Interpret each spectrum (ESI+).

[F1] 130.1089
60.0561:100 71.0607:32[C3H7N2+ (CH5N3 lost)] 85.0509:21 88.0869:18[C3H10N3+ (CH2N2 lost)] 113.0822:11[C4H9N4+ (NH3 lost)] 130.1090:61[C4H12N5+ (precursor)]
Composition C4H12N5+; not identified further. Class: Organonitrogen compounds. (p = 1.00). Elutes at 0.3 min.

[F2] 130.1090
60.0560:100 71.0606:31[C3H7N2+ (CH5N3 lost)] 84.0444:4 84.0808:3 85.0509:21 86.0964:9 88.0869:18[C3H10N3+ (CH2N2 lost)] 113.0822:10[C4H9N4+ (NH3 lost)] 113.9638:2 130.1089:68[C4H12N5+ (precursor)]
Composition C4H12N5+; not identified further. Class: Organonitrogen compounds. (p = 1.00). Elutes at 0.4 min.

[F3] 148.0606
56.0499:2[C3H6N+ (C2H4O4 lost)] 84.0445:100[C4H6NO+ (CH2O2 + H2O lost)] 84.0808:4 85.0284:2[C4H5O2+ (CH5NO2 lost)] 85.0478:5 102.0550:31[C4H8NO2+ (CH2O2 lost)] 105.0335:4 130.0501:29[C5H8NO3+ (H2O lost)] 130.9666:2 131.0535:2 148.0605:7[C5H10NO4+ (precursor)]
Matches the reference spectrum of glutamic acid. Formula C5H9NO4, ion [M+H]+, structure NC(CCC(=O)O)C(=O)O. Regioisomers cannot be ruled out by MS2. (Carboxylic acids and derivatives). Elutes at 0.4 min.

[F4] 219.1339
60.0448:100[C2H6NO+] 72.0446:9 82.0653:15 86.0965:76[C5H12N+] 87.0552:7[C3H7N2O+] 88.0394:7 90.0550:19[C3H8NO2+] 94.0650:13 95.0604:49 132.0811:8 132.1021:97[C6H14NO2+ (C3H5NO2 lost)] 141.0550:19 154.9416:16 167.0704:8 172.9524:24 173.1287:61[C8H17N2O2+ (CH2O2 lost)] 175.0868:9 176.1183:63 185.0811:11 202.1081:9[C9H16NO4+ (NH3 lost)] 202.1441:9 219.1339:13[C9H19N2O4+ (precursor)]
Level 3: C9H18N2O4 | [M+H]+ | Serylleucine or isomer | CC(C)CC(NC(=O)C(N)CO)C(=O)O Alternative with the same formula: Ser-Ile (CCC(C)C(NC(=O)C(N)CO)C(=O)O). Class: Organic acids and derivatives > Carboxylic acids and derivatives. Elutes at 0.5 min.

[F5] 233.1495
56.0499:8[C3H6N+] 58.0656:3 74.0603:100[C3H8NO+] 75.0636:3 84.0444:3 86.0965:26[C5H12N+] 101.0711:5[C4H9N2O+] 113.9639:9 131.9746:2 132.1021:37[C6H14NO2+] 143.1181:3 155.0703:3 169.1339:3 170.9141:3 187.1444:30[C9H19N2O2+ (CH2O2 lost)] 188.1478:3 188.9247:5 193.9304:28 199.0968:3 211.9406:14 215.1386:5[C10H19N2O3+ (H2O lost)] 233.1495:19[C10H21N2O4+ (precursor)]
Ion C10H21N2O4+, likely [M+H]+ of C10H20N2O4; structure open. Class: Carboxylic acids and derivatives. (p = 0.97). Elutes at 0.6 min.
Structure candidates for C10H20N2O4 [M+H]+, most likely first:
0.07 Thr-Ile, CCC(C)C(NC(=O)C(N)C(C)O)C(=O)O
0.06 Threonylleucine, CC(C)CC(NC(=O)C(N)C(C)O)C(=O)O
0.87 something else

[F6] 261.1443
69.0701:3 83.0604:4 84.0445:50[C4H6NO+] 84.0808:5[C5H10N+] 85.0478:2 86.0965:67[C5H12N+] 87.0999:4 102.0550:8[C4H8NO2+] 129.0661:29[C5H9N2O2+] 132.1021:43[C6H14NO2+] 133.1055:2 143.1182:5[C7H15N2O+] 164.9205:3 164.9302:5 169.1337:4 197.1289:100[C10H17N2O2+ (CH2O2 + H2O lost)] 198.1325:11 214.1438:5 225.1231:6[C11H17N2O3+ (2 H2O lost)] 242.1496:7 243.1339:50[C11H19N2O4+ (H2O lost)] 244.1377:7
Ion C11H21N2O5+, likely [M+H]+ of C11H20N2O5; structure open. Class: Carboxylic acids and derivatives. (p = 0.98). Elutes at 0.6 min.
Structure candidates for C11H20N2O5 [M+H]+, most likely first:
0.43 glutamylisoleucine, CCC(C)C(NC(=O)C(N)CCC(=O)O)C(=O)O
0.03 Glu-Leu, CC(C)CC(NC(=O)C(N)CCC(=O)O)C(=O)O
0.03 gamma-Glu-Ile, CCC(C)C(NC(=O)CCC(N)C(=O)O)C(=O)O
0.51 something else

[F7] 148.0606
56.0500:2[C3H6N+ (C2H4O4 lost)] 84.0445:100[C4H6NO+ (CH2O2 + H2O lost)] 84.0810:5 85.0285:2[C4H5O2+ (CH5NO2 lost)] 85.0478:5 87.0441:5 88.0393:3 89.9398:4 97.0076:3 102.0550:34[C4H8NO2+ (CH2O2 lost)] 105.0336:11 107.9504:6 120.0238:2 122.0195:3 125.9612:2 130.0502:29[C5H8NO3+ (H2O lost)] 130.0866:3 130.9667:7 148.0606:7[C5H10NO4+ (precursor)]
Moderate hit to glutamic acid, NC(CCC(=O)O)C(=O)O; C5H9NO4 as [M+H]+. The formula is firmer than the structure. Compound class: Carboxylic acids and derivatives. Elutes at 0.6 min.

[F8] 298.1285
87.0441:9[C4H7O2+] 91.0540:6[C7H7+] 107.0606:5 120.0809:26[C8H10N+] 124.0873:5 125.0711:8 131.0579:19 132.0811:12[C9H10N+] 142.0977:5 144.0810:9[C10H10N+] 166.0866:11[C9H12NO2+] 178.0864:5[C10H12NO2+] 198.0918:6[C13H12NO+] 215.0003:7 216.1019:9[C13H14NO2+ (CH6O4 lost)] 234.1125:69[C13H16NO3+ (CH2O2 + H2O lost)] 235.1164:12 252.1240:7[C13H18NO4+ (CH2O2 lost)] 262.1075:30[C14H16NO4+ (2 H2O lost)] 280.1178:100[C14H18NO5+ (H2O lost)] 280.1651:22 281.1212:10
Ion C14H20NO6+, likely [M+H]+ of C14H19NO6; structure open. Class: Carboxylic acids and derivatives. (p = 0.94). Elutes at 0.7 min.
Structure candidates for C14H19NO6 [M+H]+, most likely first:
0.24 O=C(O)C(Cc1ccccc1)NCC1(O)OCC(O)C1O
0.19 O=C(O)C(Cc1ccccc1)NCC(=O)C(O)C(O)CO
0.57 something else
